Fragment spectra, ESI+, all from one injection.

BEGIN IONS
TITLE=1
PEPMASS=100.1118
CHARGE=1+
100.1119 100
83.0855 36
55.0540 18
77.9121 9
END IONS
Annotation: Ion formula C6H14N+; adduct and structure open. Eluted at 1.1 min. Collision energy 50.
Annotated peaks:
- 55.0540 C4H7+ (C2H7N lost)
- 83.0855 C6H11+ (NH3 lost)
- 100.1119 C6H14N+ precursor

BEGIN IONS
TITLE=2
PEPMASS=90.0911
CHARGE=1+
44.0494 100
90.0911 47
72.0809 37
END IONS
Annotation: Likely formula C4H11NO ([M+H]+, ion C4H12NO+). Class: Organonitrogen compounds. Eluted at 1.1 min. Collision energy 50.
Annotated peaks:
- 44.0494 C2H6N+ (C2H6O lost)
- 72.0809 C4H10N+ (H2O lost)
- 90.0911 C4H12NO+ precursor
Possible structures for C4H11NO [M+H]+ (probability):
- Dimethylethanolamine, CN(C)CCO, p=0.38
- 2-(ethylamino)ethanol, CCNCCO, p=0.12
- 3-(methylamino)propan-1-ol, CNCCCO, p=0.04
- none of these, p=0.46

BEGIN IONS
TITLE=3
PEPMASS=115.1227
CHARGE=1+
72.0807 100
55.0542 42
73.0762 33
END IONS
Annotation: Likely formula C6H14N2 ([M+H]+, ion C6H15N2+). Eluted at 1.2 min. Collision energy 50.
Annotated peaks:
- 55.0542 C4H7+ (C2H8N2 lost)
- 72.0807 C4H10N+ (C2H5N lost)
- 73.0762 C3H9N2+ (C3H6 lost)
Possible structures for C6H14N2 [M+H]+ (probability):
- 2,4-dimethyl-1,3-diazinane, CC1CCNC(C)N1, p=0.06
- 5-methyl-1,4-diazepane, CC1CCNCCN1, p=0.05
- none of these, p=0.89

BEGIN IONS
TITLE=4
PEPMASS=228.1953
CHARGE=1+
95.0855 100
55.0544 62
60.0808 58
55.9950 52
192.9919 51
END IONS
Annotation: Ion formula C13H26NO2+; adduct and structure open. Eluted at 1.3 min. Collision energy 50.
Annotated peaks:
- 55.0544 C4H7+
- 60.0808 C3H10N+
- 95.0855 C7H11+

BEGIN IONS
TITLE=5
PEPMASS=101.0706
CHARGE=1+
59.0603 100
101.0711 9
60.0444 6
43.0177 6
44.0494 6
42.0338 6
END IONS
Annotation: Likely formula C4H8N2O ([M+H]+, ion C4H9N2O+). Eluted at 1.3 min. Collision energy 50.
Annotated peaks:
- 42.0338 C2H4N+ (C2H5NO lost)
- 43.0177 C2H3O+ (C2H6N2 lost)
- 44.0494 C2H6N+ (C2H3NO lost)
- 59.0603 C2H7N2+ (C2H2O lost)
- 60.0444 C2H6NO+ (C2H3N lost)
- 101.0711 C4H9N2O+ precursor

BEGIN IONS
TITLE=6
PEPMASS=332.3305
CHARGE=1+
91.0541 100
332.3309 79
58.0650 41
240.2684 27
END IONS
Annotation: [M]+ of C23H42N: Benzyl-dimethyl-tetradecylammonium, CCCCCCCCCCCCCC[N+](C)(C)Cc1ccccc1, or an isomer much like it. Eluted at 1.4 min. Collision energy 50.
Annotated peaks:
- 58.0650 C3H8N+
- 91.0541 C7H7+
- 240.2684 C16H34N+ (C7H8 lost)
- 332.3309 C23H42N+ precursor
Possible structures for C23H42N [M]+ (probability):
- Benzyl-dimethyl-tetradecylammonium, CCCCCCCCCCCCCC[N+](C)(C)Cc1ccccc1, p=0.97
- none of these, p=0.03

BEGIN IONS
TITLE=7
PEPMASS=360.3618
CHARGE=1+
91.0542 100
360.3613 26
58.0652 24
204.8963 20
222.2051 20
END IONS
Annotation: Ion formula C25H46N+; adduct and structure open. Eluted at 1.4 min. Collision energy 50.
Annotated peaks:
- 58.0652 C3H8N+
- 91.0542 C7H7+
- 360.3613 C25H46N+ precursor

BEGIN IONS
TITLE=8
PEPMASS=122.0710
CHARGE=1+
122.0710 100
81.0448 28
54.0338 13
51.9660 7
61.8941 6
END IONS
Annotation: Ion formula C6H8N3+; adduct and structure open. Eluted at 1.4 min. Collision energy 50.
Annotated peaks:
- 54.0338 C3H4N+ (C3H4N2 lost)
- 81.0448 C4H5N2+ (C2H3N lost)
- 122.0710 C6H8N3+ precursor

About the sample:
MS platform: Thermo Orbitrap Exploris 240
This injection: run type: blank
Project: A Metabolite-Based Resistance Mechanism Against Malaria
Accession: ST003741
